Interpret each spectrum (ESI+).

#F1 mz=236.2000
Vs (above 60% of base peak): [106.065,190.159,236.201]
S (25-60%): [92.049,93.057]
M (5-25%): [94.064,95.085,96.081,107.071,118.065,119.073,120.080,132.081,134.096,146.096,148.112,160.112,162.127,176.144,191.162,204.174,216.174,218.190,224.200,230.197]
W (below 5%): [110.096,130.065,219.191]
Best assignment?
C15H26NO+; most likely C15H25NO as [M+H]+. No structure assigned. Likely class: Pyridines and derivatives. Estimated probability 0.99. RT 8.5 min.
Chance of each structure for C15H25NO [M+H]+: 10-pyridin-3-yldecan-1-ol, OCCCCCCCCCCc1cccnc1 17%; 10-pyridin-2-yldecan-1-ol, OCCCCCCCCCCc1ccccn1 4%; not listed 79%
Fragment ions: 92.049 C6H6N+; 94.064 C6H8N+; 95.085 C7H11+; 96.081 C6H10N+; 106.065 C7H8N+; 110.096 C7H12N+; 118.065 C8H8N+; 134.096 C9H12N+; 148.112 C10H14N+; 162.127 C11H16N+; 176.144 C12H18N+; 204.174 C14H22N+; 218.190 C15H24N+; 236.201 precursor

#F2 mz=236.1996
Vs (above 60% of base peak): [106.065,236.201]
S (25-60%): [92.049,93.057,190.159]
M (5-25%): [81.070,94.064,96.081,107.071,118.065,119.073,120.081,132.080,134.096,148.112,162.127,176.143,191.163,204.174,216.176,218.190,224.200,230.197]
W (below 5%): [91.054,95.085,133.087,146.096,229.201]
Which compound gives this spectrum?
C15H26NO+; most likely C15H25NO as [M+H]+. No structure assigned. Likely class: Pyridines and derivatives. Estimated probability 0.99. RT 8.5 min.
Chance of each structure for C15H25NO [M+H]+: 10-pyridin-3-yldecan-1-ol, OCCCCCCCCCCc1cccnc1 17%; 10-pyridin-2-yldecan-1-ol, OCCCCCCCCCCc1ccccn1 4%; not listed 79%
Fragment ions: 81.070 C6H9+; 91.054 C7H7+; 92.049 C6H6N+; 94.064 C6H8N+; 95.085 C7H11+; 96.081 C6H10N+; 106.065 C7H8N+; 118.065 C8H8N+; 134.096 C9H12N+; 148.112 C10H14N+; 162.127 C11H16N+; 176.143 C12H18N+; 204.174 C14H22N+; 218.190 C15H24N+; 236.201 precursor

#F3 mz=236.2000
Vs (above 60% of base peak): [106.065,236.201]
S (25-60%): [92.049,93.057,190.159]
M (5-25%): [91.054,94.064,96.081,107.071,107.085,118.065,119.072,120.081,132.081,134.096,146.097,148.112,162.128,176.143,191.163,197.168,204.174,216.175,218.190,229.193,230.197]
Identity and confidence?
C15H26NO+; most likely C15H25NO as [M+H]+. No structure assigned. Likely class: Pyridines and derivatives. Estimated probability 0.99. RT 9.0 min.
Chance of each structure for C15H25NO [M+H]+: 10-pyridin-3-yldecan-1-ol, OCCCCCCCCCCc1cccnc1 14%; 10-pyridin-2-yldecan-1-ol, OCCCCCCCCCCc1ccccn1 4%; not listed 82%
Fragment ions: 91.054 C7H7+; 92.049 C6H6N+; 94.064 C6H8N+; 96.081 C6H10N+; 106.065 C7H8N+; 107.085 C8H11+; 118.065 C8H8N+; 134.096 C9H12N+; 148.112 C10H14N+; 162.128 C11H16N+; 176.143 C12H18N+; 204.174 C14H22N+; 218.190 C15H24N+; 236.201 precursor

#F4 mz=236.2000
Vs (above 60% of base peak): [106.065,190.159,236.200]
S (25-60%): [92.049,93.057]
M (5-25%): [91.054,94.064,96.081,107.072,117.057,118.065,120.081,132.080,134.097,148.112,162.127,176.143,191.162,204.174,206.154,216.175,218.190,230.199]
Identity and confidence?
C15H26NO+; most likely C15H25NO as [M+H]+. No structure assigned. Likely class: Pyridines and derivatives. Estimated probability 0.99. RT 9.1 min.
Chance of each structure for C15H25NO [M+H]+: 10-pyridin-3-yldecan-1-ol, OCCCCCCCCCCc1cccnc1 14%; 10-pyridin-2-yldecan-1-ol, OCCCCCCCCCCc1ccccn1 4%; not listed 82%
Fragment ions: 91.054 C7H7+; 92.049 C6H6N+; 94.064 C6H8N+; 96.081 C6H10N+; 106.065 C7H8N+; 118.065 C8H8N+; 134.097 C9H12N+; 148.112 C10H14N+; 162.127 C11H16N+; 176.143 C12H18N+; 204.174 C14H22N+; 206.154 C13H20NO+; 218.190 C15H24N+; 236.200 precursor

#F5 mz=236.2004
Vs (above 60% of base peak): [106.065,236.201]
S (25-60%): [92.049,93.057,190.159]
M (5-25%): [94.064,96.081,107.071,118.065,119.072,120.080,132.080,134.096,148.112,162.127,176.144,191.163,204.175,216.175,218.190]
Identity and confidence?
C15H26NO+; most likely C15H25NO as [M+H]+. No structure assigned. Likely class: Pyridines and derivatives. Estimated probability 0.99. RT 9.1 min.
Chance of each structure for C15H25NO [M+H]+: 10-pyridin-3-yldecan-1-ol, OCCCCCCCCCCc1cccnc1 14%; 10-pyridin-2-yldecan-1-ol, OCCCCCCCCCCc1ccccn1 4%; not listed 82%
Fragment ions: 92.049 C6H6N+; 94.064 C6H8N+; 96.081 C6H10N+; 106.065 C7H8N+; 118.065 C8H8N+; 134.096 C9H12N+; 148.112 C10H14N+; 162.127 C11H16N+; 176.144 C12H18N+; 204.175 C14H22N+; 218.190 C15H24N+; 236.201 precursor

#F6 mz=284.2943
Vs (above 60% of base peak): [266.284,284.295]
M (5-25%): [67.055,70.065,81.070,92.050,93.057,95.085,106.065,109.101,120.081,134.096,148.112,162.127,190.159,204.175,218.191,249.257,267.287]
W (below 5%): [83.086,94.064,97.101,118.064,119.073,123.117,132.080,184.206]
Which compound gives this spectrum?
C18H38NO+; most likely C18H37NO as [M+H]+. No structure assigned. Estimated probability 0.90. RT 9.2 min.
Chance of each structure for C18H37NO [M+H]+: 1-aminooctadec-3-en-2-ol, CCCCCCCCCCCCCCC=CC(O)CN 7%; not listed 93%
Fragment ions: 67.055 C5H7+; 70.065 C4H8N+; 81.070 C6H9+; 83.086 C6H11+; 95.085 C7H11+; 97.101 C7H13+; 109.101 C8H13+; 123.117 C9H15+; 184.206 C12H26N+; 249.257 C18H33+; 266.284 C18H36N+; 284.295 precursor

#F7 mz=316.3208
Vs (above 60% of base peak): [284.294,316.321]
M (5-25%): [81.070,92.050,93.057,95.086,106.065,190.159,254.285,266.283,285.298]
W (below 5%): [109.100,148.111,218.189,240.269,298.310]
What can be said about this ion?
C19H42NO2+; most likely C19H41NO2 as [M+H]+. No structure assigned. Likely class: Organooxygen compounds. Estimated probability 0.98. RT 9.9 min.
Fragment ions: 81.070 C6H9+; 95.086 C7H11+; 109.100 C8H13+; 254.285 C17H36N+; 266.283 C18H36N+; 284.294 C18H38NO+; 298.310 C19H40NO+; 316.321 precursor

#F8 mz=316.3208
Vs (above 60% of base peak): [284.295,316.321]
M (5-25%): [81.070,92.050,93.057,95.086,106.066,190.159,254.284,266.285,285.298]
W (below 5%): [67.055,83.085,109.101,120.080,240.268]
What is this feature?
C19H42NO2+; most likely C19H41NO2 as [M+H]+. No structure assigned. Likely class: Organooxygen compounds. Estimated probability 0.99. RT 9.9 min.
Fragment ions: 81.070 C6H9+; 95.086 C7H11+; 254.284 C17H36N+; 266.285 C18H36N+; 284.295 C18H38NO+; 316.321 precursor

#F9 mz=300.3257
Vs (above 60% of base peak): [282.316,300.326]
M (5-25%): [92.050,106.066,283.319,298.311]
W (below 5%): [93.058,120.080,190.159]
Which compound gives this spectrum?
C19H42NO+; most likely C19H41NO as [M+H]+. No structure assigned. Estimated probability 0.99. RT 10.7 min.
Fragment ions: 282.316 C19H40N+; 300.326 precursor

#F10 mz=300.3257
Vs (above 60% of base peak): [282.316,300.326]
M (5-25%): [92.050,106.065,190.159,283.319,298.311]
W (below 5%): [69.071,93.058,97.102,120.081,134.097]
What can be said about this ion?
C19H42NO+; most likely C19H41NO as [M+H]+. No structure assigned. Estimated probability 0.99. RT 10.7 min.
Fragment ions: 282.316 C19H40N+; 300.326 precursor

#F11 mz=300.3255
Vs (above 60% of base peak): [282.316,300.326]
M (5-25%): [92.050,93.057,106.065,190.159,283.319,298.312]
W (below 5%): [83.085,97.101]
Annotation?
C19H42NO+; most likely C19H41NO as [M+H]+. No structure assigned. Estimated probability 0.99. RT 10.8 min.
Fragment ions: 83.085 C6H11+; 97.101 C7H13+; 282.316 C19H40N+; 300.326 precursor

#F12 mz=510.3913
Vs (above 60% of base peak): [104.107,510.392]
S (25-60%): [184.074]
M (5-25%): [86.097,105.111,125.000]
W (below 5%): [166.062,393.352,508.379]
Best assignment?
[M+H]+ of LPC O-18:0, C26H56NO6P; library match, given at the level the spectrum supports. Belongs to ether lysophosphatidylcholine. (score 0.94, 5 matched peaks). RT 12.0 min.
Fragment ions: 86.097 C5H12N+; 104.107 C5H14NO+; 125.000 C2H6O4P+; 166.062 C5H13NO3P+; 184.074 C5H15NO4P+; 510.392 precursor

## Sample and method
Source: Xestospongia (sponge)
Preparation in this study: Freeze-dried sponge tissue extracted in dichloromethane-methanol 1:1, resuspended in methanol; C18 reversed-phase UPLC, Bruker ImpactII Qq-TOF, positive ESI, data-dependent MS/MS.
Study design: Marine sponges of many genera from several tropical locations were profiled by LC-MS/MS to study bromotyrosine alkaloids and their link to the microbiome. The design is observational, comparing sponge genera, with technical replicate injections per specimen.
Material: frozen sponge tissue
Setting: Solomon Islands
Method: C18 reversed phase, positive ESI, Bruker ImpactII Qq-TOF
Extract: dichloromethane-methanol (1:1)
Title: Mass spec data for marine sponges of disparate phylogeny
Keywords: Marine sponge, Natural products
